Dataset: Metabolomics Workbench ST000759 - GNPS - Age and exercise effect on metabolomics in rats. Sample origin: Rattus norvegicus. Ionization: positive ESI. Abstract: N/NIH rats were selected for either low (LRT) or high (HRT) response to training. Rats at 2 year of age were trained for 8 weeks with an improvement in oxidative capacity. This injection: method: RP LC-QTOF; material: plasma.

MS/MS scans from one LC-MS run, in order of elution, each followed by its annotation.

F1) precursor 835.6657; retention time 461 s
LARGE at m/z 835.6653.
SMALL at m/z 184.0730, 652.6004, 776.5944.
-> [M+Na]+ of SM 42:2;O2, C47H93N2O6P.
Peak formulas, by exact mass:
- 776.5944 C44H84NNaO6P+ (loss of C3H9N)
- 835.6653 C47H93N2NaO6P+ precursor

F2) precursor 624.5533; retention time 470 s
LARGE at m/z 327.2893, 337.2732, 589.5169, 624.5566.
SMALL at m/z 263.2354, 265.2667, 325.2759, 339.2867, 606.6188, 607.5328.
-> Ion formula probably C38H74NO5+.
Peak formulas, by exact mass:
- 327.2893 C20H39O3+
- 337.2732 C21H37O3+
- 339.2867 C21H39O3+
- 589.5169 C38H69O4+ (loss of H2O + NH3)
- 607.5328 C38H71O5+ (loss of NH3)
- 624.5566 C38H74NO5+ precursor

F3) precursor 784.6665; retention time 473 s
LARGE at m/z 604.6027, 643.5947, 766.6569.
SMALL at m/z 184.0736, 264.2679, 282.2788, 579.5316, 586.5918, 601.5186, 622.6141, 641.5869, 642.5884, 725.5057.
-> Likely formula C46H89NO8 ([M+H]+, ion C46H90NO8+).
Peak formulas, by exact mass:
- 264.2679 C18H34N+
- 586.5918 C40H76NO+
- 604.6027 C40H78NO2+
- 622.6141 C40H80NO3+
- 766.6569 C46H88NO7+ (loss of H2O)

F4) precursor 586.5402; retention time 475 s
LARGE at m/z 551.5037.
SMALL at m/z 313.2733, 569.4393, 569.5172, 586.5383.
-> diacylglycerol; DG 16:0_16:0; C35H68O5; [M+NH4]+.
Peak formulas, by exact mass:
- 313.2733 C19H37O3+
- 551.5037 C35H67O4+ (loss of H2O + NH3)
- 586.5383 C35H72NO5+ precursor

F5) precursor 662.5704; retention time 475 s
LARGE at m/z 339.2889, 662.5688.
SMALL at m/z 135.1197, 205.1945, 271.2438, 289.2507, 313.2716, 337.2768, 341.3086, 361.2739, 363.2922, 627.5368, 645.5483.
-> DG 18:1_20:3, C41H72O5, [M+NH4]+; diacylglycerol by its class-specific fragments.
Peak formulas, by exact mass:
- 271.2438 C20H31+
- 289.2507 C20H33O+
- 339.2889 C21H39O3+
- 627.5368 C41H71O4+ (loss of H2O + NH3)
- 645.5483 C41H73O5+ (loss of NH3)
- 662.5688 C41H76NO5+ precursor

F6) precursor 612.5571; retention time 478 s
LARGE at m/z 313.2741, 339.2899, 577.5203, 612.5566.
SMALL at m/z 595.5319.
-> Fragments are those of a diacylglycerol. Mass fits DG 16:0_18:1, C37H70O5, as [M+NH4]+.
Peak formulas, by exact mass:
- 313.2741 C19H37O3+
- 339.2899 C21H39O3+
- 577.5203 C37H69O4+ (loss of H2O + NH3)
- 595.5319 C37H71O5+ (loss of NH3)
- 612.5566 C37H74NO5+ precursor

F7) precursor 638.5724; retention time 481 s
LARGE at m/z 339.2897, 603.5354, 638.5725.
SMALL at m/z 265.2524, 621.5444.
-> Level 3: DG 18:1_18:1 | C39H72O5 | [M+NH4]+.
Peak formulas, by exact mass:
- 339.2897 C21H39O3+
- 603.5354 C39H71O4+ (loss of H2O + NH3)
- 621.5444 C39H73O5+ (loss of NH3)
- 638.5725 C39H76NO5+ precursor

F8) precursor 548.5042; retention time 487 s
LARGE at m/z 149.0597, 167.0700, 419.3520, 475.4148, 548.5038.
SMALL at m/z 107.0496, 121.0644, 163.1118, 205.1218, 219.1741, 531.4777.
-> Composition C35H66NO3+; not identified further.
Peak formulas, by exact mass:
- 107.0496 C7H7O+
- 149.0597 C9H9O2+
- 163.1118 C11H15O+
- 167.0700 C9H11O3+
- 205.1218 C13H17O2+
- 219.1741 C15H23O+
- 419.3520 C27H47O3+
- 475.4148 C31H55O3+ (loss of C4H11N)
- 531.4777 C35H63O3+ (loss of NH3)
- 548.5038 C35H66NO3+ precursor
